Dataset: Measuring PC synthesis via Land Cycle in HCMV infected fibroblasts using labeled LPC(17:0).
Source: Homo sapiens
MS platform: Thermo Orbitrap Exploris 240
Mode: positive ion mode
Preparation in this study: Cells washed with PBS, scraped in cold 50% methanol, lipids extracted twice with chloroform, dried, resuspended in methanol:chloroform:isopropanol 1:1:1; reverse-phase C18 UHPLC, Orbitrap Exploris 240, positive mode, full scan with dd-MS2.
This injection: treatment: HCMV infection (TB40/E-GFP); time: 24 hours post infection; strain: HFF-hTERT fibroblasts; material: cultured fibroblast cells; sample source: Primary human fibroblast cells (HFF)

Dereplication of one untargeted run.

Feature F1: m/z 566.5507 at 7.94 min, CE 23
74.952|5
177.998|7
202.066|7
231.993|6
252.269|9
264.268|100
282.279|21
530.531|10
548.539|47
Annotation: Level 3: Cer 18:1;O2/18:0 | C36H71NO3 | [M+H]+. Double-bond positions are not determined.
Peaks:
252.269 C17H34N+
264.268 C18H34N+
282.279 C18H36NO+
548.539 C36H70NO2+ (loss of H2O)

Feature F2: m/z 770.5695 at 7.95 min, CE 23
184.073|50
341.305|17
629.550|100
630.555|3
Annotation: Composition C43H81NO8P+; not identified further. Likely class: Glycerophospholipids. Estimated probability 1.00.
Peaks:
184.073 C5H15NO4P+
341.305 C21H41O3+
629.550 C41H73O4+

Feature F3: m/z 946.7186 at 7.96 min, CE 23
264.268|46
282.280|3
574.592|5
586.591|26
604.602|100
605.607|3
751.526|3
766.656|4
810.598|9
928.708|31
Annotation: C52H100NO13+; most likely C52H99NO13 as [M+H]+. No structure assigned. Likely class: Sphingolipids. Estimated probability 0.96.
Peaks:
264.268 C18H34N+
574.592 C39H76NO+
586.591 C40H76NO+
604.602 C40H78NO2+
766.656 C46H88NO7+
928.708 C52H98NO12+ (loss of H2O)

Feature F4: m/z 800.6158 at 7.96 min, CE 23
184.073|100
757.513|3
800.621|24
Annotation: C45H87NO8P+; most likely C45H86NO8P as [M+H]+. No structure assigned. Likely class: Glycerophospholipids. Estimated probability 0.90.
Peaks:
184.073 C5H15NO4P+
800.621 C45H87NO8P+ (precursor)

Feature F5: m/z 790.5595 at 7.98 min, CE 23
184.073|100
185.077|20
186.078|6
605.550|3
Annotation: C42H81NO10P+; most likely C42H80NO10P as [M+H]+. No structure assigned. Likely class: Glycerophospholipids. Estimated probability 0.93.
Peaks:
184.073 C5H15NO4P+

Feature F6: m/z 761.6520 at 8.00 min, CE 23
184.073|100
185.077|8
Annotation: [M+H]+ of SM 38:0;O2, C43H89N2O6P. Estimated probability 0.98.
Peaks:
184.073 C5H15NO4P+

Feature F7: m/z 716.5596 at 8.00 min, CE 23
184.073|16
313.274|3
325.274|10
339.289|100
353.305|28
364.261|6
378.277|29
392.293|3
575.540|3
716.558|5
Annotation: C40H79NO7P+; most likely C40H78NO7P as [M+H]+. No structure assigned. Likely class: Glycerophospholipids. Estimated probability 0.97.
Peaks:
184.073 C5H15NO4P+
325.274 C20H37O3+
339.289 C21H39O3+
353.305 C22H41O3+
364.261 C18H39NO4P+
378.277 C19H41NO4P+
716.558 C40H79NO7P+ (precursor)

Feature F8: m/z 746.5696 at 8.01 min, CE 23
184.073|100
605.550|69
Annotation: Composition C41H81NO8P+; not identified further. Likely class: Glycerophospholipids. Estimated probability 1.00.
Peaks:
184.073 C5H15NO4P+
605.550 C39H73O4+

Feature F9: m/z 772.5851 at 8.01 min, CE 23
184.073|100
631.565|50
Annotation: Composition C43H83NO8P+; not identified further. Likely class: Glycerophospholipids. Estimated probability 1.00.
Peaks:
184.073 C5H15NO4P+
631.565 C41H75O4+

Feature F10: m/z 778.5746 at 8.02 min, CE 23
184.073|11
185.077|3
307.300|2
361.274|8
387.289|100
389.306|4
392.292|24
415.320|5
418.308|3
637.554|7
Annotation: Composition C45H81NO7P+; not identified further. Likely class: Glycerophospholipids. Estimated probability 1.00.
Peaks:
184.073 C5H15NO4P+
361.274 C23H37O3+
387.289 C25H39O3+
392.292 C20H43NO4P+
415.320 C27H43O3+
637.554 C43H73O3+

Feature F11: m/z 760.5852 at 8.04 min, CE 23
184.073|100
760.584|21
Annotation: C42H83NO8P+; most likely C42H82NO8P as [M+H]+. No structure assigned. Likely class: Glycerophospholipids. Estimated probability 0.90.
Peaks:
184.073 C5H15NO4P+
760.584 C42H83NO8P+ (precursor)

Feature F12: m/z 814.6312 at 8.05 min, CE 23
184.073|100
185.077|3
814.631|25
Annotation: C46H89NO8P+; most likely C46H88NO8P as [M+H]+. No structure assigned. Likely class: Glycerophospholipids. Estimated probability 0.91.
Peaks:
184.073 C5H15NO4P+
814.631 C46H89NO8P+ (precursor)
